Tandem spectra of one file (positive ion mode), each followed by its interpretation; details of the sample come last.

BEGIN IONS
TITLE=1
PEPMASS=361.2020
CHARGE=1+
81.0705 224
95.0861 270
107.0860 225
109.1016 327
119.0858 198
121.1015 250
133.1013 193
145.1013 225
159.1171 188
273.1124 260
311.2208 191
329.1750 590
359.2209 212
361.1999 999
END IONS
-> The ion is C21H29O5+. It comes off at 10.2 min.
Peak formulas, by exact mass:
m/z 81.0705 C6H9+
m/z 95.0861 C7H11+
m/z 107.0860 C8H11+
m/z 109.1016 C8H13+
m/z 119.0858 C9H11+
m/z 121.1015 C9H13+
m/z 133.1013 C10H13+
m/z 145.1013 C11H13+
m/z 159.1171 C12H15+
m/z 273.1124 C16H17O4+ (loss of C5H12O)
m/z 329.1750 C20H25O4+ (loss of CH4O)
m/z 361.1999 precursor

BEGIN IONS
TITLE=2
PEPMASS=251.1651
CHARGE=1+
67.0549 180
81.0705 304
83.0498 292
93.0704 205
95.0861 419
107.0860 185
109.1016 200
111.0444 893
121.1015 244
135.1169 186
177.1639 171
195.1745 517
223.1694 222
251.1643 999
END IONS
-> The ion is C15H23O3+. It comes off at 10.2 min.
Peak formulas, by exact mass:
m/z 67.0549 C5H7+
m/z 81.0705 C6H9+
m/z 83.0498 C5H7O+
m/z 93.0704 C7H9+
m/z 95.0861 C7H11+
m/z 107.0860 C8H11+
m/z 109.1016 C8H13+
m/z 111.0444 C6H7O2+
m/z 121.1015 C9H13+
m/z 135.1169 C10H15+
m/z 177.1639 C13H21+ (loss of C2H2O3)
m/z 195.1745 C13H23O+ (loss of C2O2)
m/z 223.1694 C14H23O2+ (loss of CO)
m/z 251.1643 precursor

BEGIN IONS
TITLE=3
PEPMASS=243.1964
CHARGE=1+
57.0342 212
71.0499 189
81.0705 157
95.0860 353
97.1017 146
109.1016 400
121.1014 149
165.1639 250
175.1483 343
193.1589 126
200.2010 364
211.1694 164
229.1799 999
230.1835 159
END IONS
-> Ion C14H27O3+, likely [M+H]+ of C14H26O3; structure open. It comes off at 10.2 min.
Possible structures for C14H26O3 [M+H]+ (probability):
methyl 11-oxotridecanoate, CCC(=O)CCCCCCCCCC(=O)OC 14%
something else 86%
Peak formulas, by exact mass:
m/z 57.0342 C3H5O+
m/z 71.0499 C4H7O+
m/z 81.0705 C6H9+
m/z 95.0860 C7H11+
m/z 97.1017 C7H13+
m/z 109.1016 C8H13+
m/z 121.1014 C9H13+
m/z 165.1639 C12H21+ (loss of C2H6O3)
m/z 175.1483 C13H19+ (loss of CH8O3)
m/z 193.1589 C13H21O+ (loss of CH6O2)
m/z 211.1694 C13H23O2+ (loss of CH4O)
m/z 229.1799 C13H25O3+ (loss of CH2)

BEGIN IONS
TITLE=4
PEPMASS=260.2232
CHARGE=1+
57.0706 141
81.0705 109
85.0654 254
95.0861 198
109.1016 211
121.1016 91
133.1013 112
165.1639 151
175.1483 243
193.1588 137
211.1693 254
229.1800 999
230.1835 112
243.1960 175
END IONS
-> The ion is C14H30NO3+. Class: Fatty Acyls. It comes off at 10.2 min.
Peak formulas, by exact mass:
m/z 57.0706 C4H9+
m/z 81.0705 C6H9+
m/z 85.0654 C5H9O+
m/z 95.0861 C7H11+
m/z 109.1016 C8H13+
m/z 121.1016 C9H13+
m/z 133.1013 C10H13+
m/z 165.1639 C12H21+ (loss of C2H9NO3)
m/z 175.1483 C13H19+ (loss of CH11NO3)
m/z 193.1588 C13H21O+ (loss of CH9NO2)
m/z 211.1693 C13H23O2+ (loss of CH7NO)
m/z 229.1800 C13H25O3+ (loss of CH5N)
m/z 243.1960 C14H27O3+ (loss of NH3)

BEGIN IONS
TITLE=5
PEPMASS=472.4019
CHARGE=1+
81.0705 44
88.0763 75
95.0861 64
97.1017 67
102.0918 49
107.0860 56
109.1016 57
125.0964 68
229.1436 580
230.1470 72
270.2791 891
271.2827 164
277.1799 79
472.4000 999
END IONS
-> The ion is C27H54NO5+. It comes off at 10.2 min.
Peak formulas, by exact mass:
m/z 81.0705 C6H9+
m/z 95.0861 C7H11+
m/z 97.1017 C7H13+
m/z 107.0860 C8H11+
m/z 109.1016 C8H13+
m/z 125.0964 C8H13O+
m/z 229.1436 C12H21O4+
m/z 270.2791 C17H36NO+
m/z 472.4000 precursor

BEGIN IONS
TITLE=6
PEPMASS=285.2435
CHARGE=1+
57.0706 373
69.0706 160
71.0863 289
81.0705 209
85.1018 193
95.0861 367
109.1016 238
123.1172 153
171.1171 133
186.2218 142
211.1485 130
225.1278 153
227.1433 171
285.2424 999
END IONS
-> The ion is C17H33O3+. It comes off at 10.3 min.
Peak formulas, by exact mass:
m/z 57.0706 C4H9+
m/z 69.0706 C5H9+
m/z 71.0863 C5H11+
m/z 81.0705 C6H9+
m/z 85.1018 C6H13+
m/z 95.0861 C7H11+
m/z 109.1016 C8H13+
m/z 123.1172 C9H15+
m/z 285.2424 precursor

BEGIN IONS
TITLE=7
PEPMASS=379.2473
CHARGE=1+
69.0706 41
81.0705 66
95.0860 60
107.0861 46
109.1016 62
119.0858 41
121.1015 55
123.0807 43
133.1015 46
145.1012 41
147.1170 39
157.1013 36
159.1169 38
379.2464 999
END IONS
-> Level 3: related to the [M+H]+ ion of 7-hydroxy-1,4a-dimethyl-9-oxo-7-propan-2-yl-2,3,4,4b,5,6,10,10a-octahydrophenanthrene-1-carboxylic acid, CC(C)C1(O)C=C2C(=O)CC3C(C)(C(=O)O)CCCC3(C)C2CC1, with +C2H4O (+44.0262 Da). Formula C22H34O5, [M+H]+. The scaffold is a hypothesis. It comes off at 10.3 min.
Peak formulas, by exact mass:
m/z 69.0706 C5H9+
m/z 81.0705 C6H9+
m/z 95.0860 C7H11+
m/z 107.0861 C8H11+
m/z 109.1016 C8H13+
m/z 119.0858 C9H11+
m/z 121.1015 C9H13+
m/z 123.0807 C8H11O+
m/z 133.1015 C10H13+
m/z 145.1012 C11H13+
m/z 147.1170 C11H15+
m/z 157.1013 C12H13+
m/z 159.1169 C12H15+
m/z 379.2464 precursor

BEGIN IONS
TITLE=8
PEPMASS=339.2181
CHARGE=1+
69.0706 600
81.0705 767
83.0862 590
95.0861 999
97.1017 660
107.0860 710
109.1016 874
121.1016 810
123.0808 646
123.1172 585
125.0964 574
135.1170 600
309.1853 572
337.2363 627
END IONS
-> The ion is C19H31O5+. It comes off at 10.3 min.
Peak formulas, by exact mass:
m/z 69.0706 C5H9+
m/z 81.0705 C6H9+
m/z 83.0862 C6H11+
m/z 95.0861 C7H11+
m/z 97.1017 C7H13+
m/z 107.0860 C8H11+
m/z 109.1016 C8H13+
m/z 121.1016 C9H13+
m/z 123.0808 C8H11O+
m/z 123.1172 C9H15+
m/z 125.0964 C8H13O+
m/z 135.1170 C10H15+

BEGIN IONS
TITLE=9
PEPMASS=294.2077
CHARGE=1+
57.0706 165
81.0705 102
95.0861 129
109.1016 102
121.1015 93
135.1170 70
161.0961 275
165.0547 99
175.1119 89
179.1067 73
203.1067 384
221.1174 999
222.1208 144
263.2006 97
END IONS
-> The ion is C17H28NO3+. It comes off at 10.3 min.
Peak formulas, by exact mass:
m/z 57.0706 C4H9+
m/z 81.0705 C6H9+
m/z 95.0861 C7H11+
m/z 109.1016 C8H13+
m/z 121.1015 C9H13+
m/z 135.1170 C10H15+
m/z 161.0961 C11H13O+
m/z 165.0547 C9H9O3+
m/z 175.1119 C12H15O+
m/z 179.1067 C11H15O2+
m/z 221.1174 C13H17O3+ (loss of C4H11N)

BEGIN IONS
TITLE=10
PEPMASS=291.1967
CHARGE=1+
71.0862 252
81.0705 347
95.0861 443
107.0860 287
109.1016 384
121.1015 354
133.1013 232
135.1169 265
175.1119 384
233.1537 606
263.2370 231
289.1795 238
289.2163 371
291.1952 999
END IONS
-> The ion is C18H27O3+. It comes off at 10.3 min.
Possible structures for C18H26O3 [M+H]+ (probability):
15,16-bisnor-13-oxo-8(17),11Elabdadien-19-oic acid, C=C1CCC2C(C)(C(=O)O)CCCC2(C)C1C=CC(C)=O 8%
COC(=O)C1(C)CCCC2(C)C(C=CC(C)=O)=CCCC12 3%
something else 89%
Peak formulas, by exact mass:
m/z 71.0862 C5H11+
m/z 81.0705 C6H9+
m/z 95.0861 C7H11+
m/z 107.0860 C8H11+
m/z 109.1016 C8H13+
m/z 121.1015 C9H13+
m/z 133.1013 C10H13+
m/z 135.1169 C10H15+
m/z 175.1119 C12H15O+
m/z 233.1537 C15H21O2+ (loss of C3H6O)
m/z 291.1952 precursor

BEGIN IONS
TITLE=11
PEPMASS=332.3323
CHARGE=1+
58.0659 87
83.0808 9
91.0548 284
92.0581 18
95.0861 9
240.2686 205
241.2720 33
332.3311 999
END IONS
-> Benzyl-dimethyl-tetradecylammonium, CCCCCCCCCCCCCC[N+](C)(C)Cc1ccccc1 or a close isomer (C23H42N, [M]+). Class: Benzene and substituted derivatives. It comes off at 10.3 min.
Possible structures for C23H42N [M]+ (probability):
Benzyl-dimethyl-tetradecylammonium, CCCCCCCCCCCCCC[N+](C)(C)Cc1ccccc1 96%
something else 4%
Peak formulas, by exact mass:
m/z 58.0659 C3H8N+
m/z 91.0548 C7H7+
m/z 240.2686 C16H34N+ (loss of C7H8)
m/z 332.3311 precursor

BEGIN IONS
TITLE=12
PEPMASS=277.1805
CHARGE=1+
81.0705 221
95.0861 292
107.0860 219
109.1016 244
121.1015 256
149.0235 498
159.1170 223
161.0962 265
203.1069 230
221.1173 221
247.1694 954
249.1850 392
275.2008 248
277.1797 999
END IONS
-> The ion is C17H25O3+. It comes off at 10.3 min.
Peak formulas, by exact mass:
m/z 81.0705 C6H9+
m/z 95.0861 C7H11+
m/z 107.0860 C8H11+
m/z 109.1016 C8H13+
m/z 121.1015 C9H13+
m/z 149.0235 C8H5O3+
m/z 159.1170 C12H15+
m/z 161.0962 C11H13O+
m/z 203.1069 C13H15O2+ (loss of C4H10O)
m/z 221.1173 C13H17O3+ (loss of C4H8)
m/z 247.1694 C16H23O2+ (loss of CH2O)
m/z 249.1850 C16H25O2+ (loss of CO)
m/z 277.1797 precursor

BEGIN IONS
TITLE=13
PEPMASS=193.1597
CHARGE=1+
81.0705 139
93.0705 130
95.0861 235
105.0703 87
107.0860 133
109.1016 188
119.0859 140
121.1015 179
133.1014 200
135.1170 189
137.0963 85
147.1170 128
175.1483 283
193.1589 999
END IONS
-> The ion is C13H21O+. It comes off at 10.3 min.
Peak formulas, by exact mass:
m/z 81.0705 C6H9+
m/z 93.0705 C7H9+
m/z 95.0861 C7H11+ (loss of C6H10O)
m/z 105.0703 C8H9+ (loss of C5H12O)
m/z 107.0860 C8H11+ (loss of C5H10O)
m/z 109.1016 C8H13+ (loss of C5H8O)
m/z 119.0859 C9H11+ (loss of C4H10O)
m/z 121.1015 C9H13+ (loss of C4H8O)
m/z 133.1014 C10H13+ (loss of C3H8O)
m/z 135.1170 C10H15+ (loss of C3H6O)
m/z 137.0963 C9H13O+ (loss of C4H8)
m/z 147.1170 C11H15+ (loss of C2H6O)
m/z 175.1483 C13H19+ (loss of H2O)
m/z 193.1589 precursor

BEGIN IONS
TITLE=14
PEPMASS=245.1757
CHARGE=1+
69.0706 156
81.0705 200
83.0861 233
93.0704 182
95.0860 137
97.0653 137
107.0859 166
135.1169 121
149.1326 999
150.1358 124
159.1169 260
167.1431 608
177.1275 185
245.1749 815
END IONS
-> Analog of Dodecanedioic acid (O=C(O)CCCCCCCCCCC(=O)O); mass difference +14.0157, +CH2. Ion C13H25O4+, neutral C13H24O4. Reads as one more CH2 (methylated form or homolog). The scaffold is a hypothesis. It comes off at 10.4 min.
Peak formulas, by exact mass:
m/z 69.0706 C5H9+
m/z 81.0705 C6H9+
m/z 83.0861 C6H11+
m/z 93.0704 C7H9+
m/z 95.0860 C7H11+
m/z 97.0653 C6H9O+
m/z 107.0859 C8H11+
m/z 135.1169 C10H15+
m/z 149.1326 C11H17+ (loss of C2H8O4)
m/z 159.1169 C12H15+ (loss of CH10O4)
m/z 167.1431 C11H19O+ (loss of C2H6O3)
m/z 177.1275 C12H17O+ (loss of CH8O3)
m/z 245.1749 precursor

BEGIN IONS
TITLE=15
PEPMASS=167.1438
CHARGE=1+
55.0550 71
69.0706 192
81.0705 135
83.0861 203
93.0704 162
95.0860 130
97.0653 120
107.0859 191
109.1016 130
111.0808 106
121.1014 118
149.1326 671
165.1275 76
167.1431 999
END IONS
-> Level 3: related to the [M+H-2H2O]+ ion of 12-Hydroxy lauric acid, O=C(O)CCCCCCCCCCCO, with -CH2 (-14.0157 Da). Ion formula C11H19O+. Treat the relationship as a lead only. Co-elutes with scan 14, which gives this ion as a fragment: possibly formed in the source. It comes off at 10.4 min.
Peak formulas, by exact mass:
m/z 55.0550 C4H7+
m/z 69.0706 C5H9+ (loss of C6H10O)
m/z 81.0705 C6H9+ (loss of C5H10O)
m/z 83.0861 C6H11+ (loss of C5H8O)
m/z 93.0704 C7H9+ (loss of C4H10O)
m/z 95.0860 C7H11+ (loss of C4H8O)
m/z 97.0653 C6H9O+ (loss of C5H10)
m/z 107.0859 C8H11+ (loss of C3H8O)
m/z 109.1016 C8H13+ (loss of C3H6O)
m/z 111.0808 C7H11O+ (loss of C4H8)
m/z 121.1014 C9H13+ (loss of C2H6O)
m/z 149.1326 C11H17+ (loss of H2O)
m/z 167.1431 precursor

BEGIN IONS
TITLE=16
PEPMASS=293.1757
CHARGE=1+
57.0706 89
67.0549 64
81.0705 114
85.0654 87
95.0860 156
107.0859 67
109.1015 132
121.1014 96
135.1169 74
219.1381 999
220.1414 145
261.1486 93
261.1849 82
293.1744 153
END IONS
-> The ion is C17H25O4+. It comes off at 10.4 min.
Peak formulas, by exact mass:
m/z 57.0706 C4H9+
m/z 67.0549 C5H7+
m/z 81.0705 C6H9+
m/z 85.0654 C5H9O+
m/z 95.0860 C7H11+
m/z 107.0859 C8H11+
m/z 109.1015 C8H13+
m/z 121.1014 C9H13+
m/z 135.1169 C10H15+
m/z 219.1381 C14H19O2+ (loss of C3H6O2)
m/z 261.1486 C16H21O3+ (loss of CH4O)
m/z 293.1744 precursor

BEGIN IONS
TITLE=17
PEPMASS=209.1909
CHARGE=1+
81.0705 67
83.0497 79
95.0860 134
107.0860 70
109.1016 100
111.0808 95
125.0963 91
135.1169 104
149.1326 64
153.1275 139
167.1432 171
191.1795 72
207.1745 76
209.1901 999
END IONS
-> The ion is C14H25O+. It comes off at 10.4 min.
Peak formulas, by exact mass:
m/z 81.0705 C6H9+
m/z 83.0497 C5H7O+
m/z 95.0860 C7H11+
m/z 107.0860 C8H11+
m/z 109.1016 C8H13+
m/z 111.0808 C7H11O+ (loss of C7H14)
m/z 125.0963 C8H13O+ (loss of C6H12)
m/z 135.1169 C10H15+ (loss of C4H10O)
m/z 149.1326 C11H17+ (loss of C3H8O)
m/z 153.1275 C10H17O+ (loss of C4H8)
m/z 167.1432 C11H19O+ (loss of C3H6)
m/z 191.1795 C14H23+ (loss of H2O)
m/z 209.1901 precursor

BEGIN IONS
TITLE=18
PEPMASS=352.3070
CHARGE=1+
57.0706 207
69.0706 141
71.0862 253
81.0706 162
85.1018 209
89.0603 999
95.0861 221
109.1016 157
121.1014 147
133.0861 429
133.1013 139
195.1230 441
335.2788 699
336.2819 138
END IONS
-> Ion C18H42NO5+, likely [M+NH4]+ of C18H38O5; structure open. Class: Organooxygen compounds. It comes off at 10.5 min.
Possible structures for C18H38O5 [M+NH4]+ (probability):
2-[2-[2-(2-decoxyethoxy)ethoxy]ethoxy]ethanol, CCCCCCCCCCOCCOCCOCCOCCO 44%
2-[2-[2-[2-(8-methylnonoxy)ethoxy]ethoxy]ethoxy]ethanol, CC(C)CCCCCCCOCCOCCOCCOCCO 4%
something else 52%
Peak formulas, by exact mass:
m/z 57.0706 C4H9+
m/z 69.0706 C5H9+
m/z 71.0862 C5H11+
m/z 81.0706 C6H9+
m/z 85.1018 C6H13+
m/z 95.0861 C7H11+
m/z 109.1016 C8H13+
m/z 121.1014 C9H13+
m/z 133.1013 C10H13+
m/z 195.1230 C8H19O5+
m/z 335.2788 C18H39O5+ (loss of NH3)

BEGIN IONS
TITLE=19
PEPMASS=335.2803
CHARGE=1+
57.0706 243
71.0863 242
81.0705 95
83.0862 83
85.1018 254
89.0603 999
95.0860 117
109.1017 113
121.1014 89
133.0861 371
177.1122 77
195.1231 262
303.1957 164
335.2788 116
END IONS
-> Ion C18H39O5+, likely [M+H]+ of C18H38O5; structure open. Class: Organooxygen compounds. It comes off at 10.5 min.
Possible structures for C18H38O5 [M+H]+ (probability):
2-[2-[2-(2-decoxyethoxy)ethoxy]ethoxy]ethanol, CCCCCCCCCCOCCOCCOCCOCCO 17%
something else 83%
Peak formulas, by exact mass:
m/z 57.0706 C4H9+
m/z 71.0863 C5H11+
m/z 81.0705 C6H9+
m/z 83.0862 C6H11+
m/z 85.1018 C6H13+
m/z 95.0860 C7H11+
m/z 109.1017 C8H13+
m/z 121.1014 C9H13+
m/z 195.1231 C8H19O5+
m/z 335.2788 precursor

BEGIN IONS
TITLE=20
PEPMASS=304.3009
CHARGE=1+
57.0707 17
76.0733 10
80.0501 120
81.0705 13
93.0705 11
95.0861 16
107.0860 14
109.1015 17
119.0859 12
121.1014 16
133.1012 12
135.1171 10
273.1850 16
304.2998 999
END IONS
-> Cetylpyridinium, CCCCCCCCCCCCCCCC[n+]1ccccc1 or a close isomer (C21H38N, [M]+). It comes off at 10.5 min.
Possible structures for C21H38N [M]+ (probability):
Cetylpyridinium, CCCCCCCCCCCCCCCC[n+]1ccccc1 100%
something else 0%
Peak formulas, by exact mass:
m/z 57.0707 C4H9+
m/z 80.0501 C5H6N+
m/z 81.0705 C6H9+
m/z 93.0705 C7H9+
m/z 95.0861 C7H11+
m/z 107.0860 C8H11+
m/z 109.1015 C8H13+
m/z 119.0859 C9H11+
m/z 121.1014 C9H13+
m/z 133.1012 C10H13+
m/z 135.1171 C10H15+
m/z 304.2998 precursor

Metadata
Listed for the study as a whole: Synechococcus, environmental samples
Mass spectrometer: Q Exactive HF-X
Preparation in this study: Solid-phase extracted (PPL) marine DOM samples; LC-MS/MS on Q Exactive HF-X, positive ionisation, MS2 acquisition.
Method: positive mode, MS2, Q Exactive HF-X
Dataset: DOM Interlab-LCMS 2021 - lab 18
Accession: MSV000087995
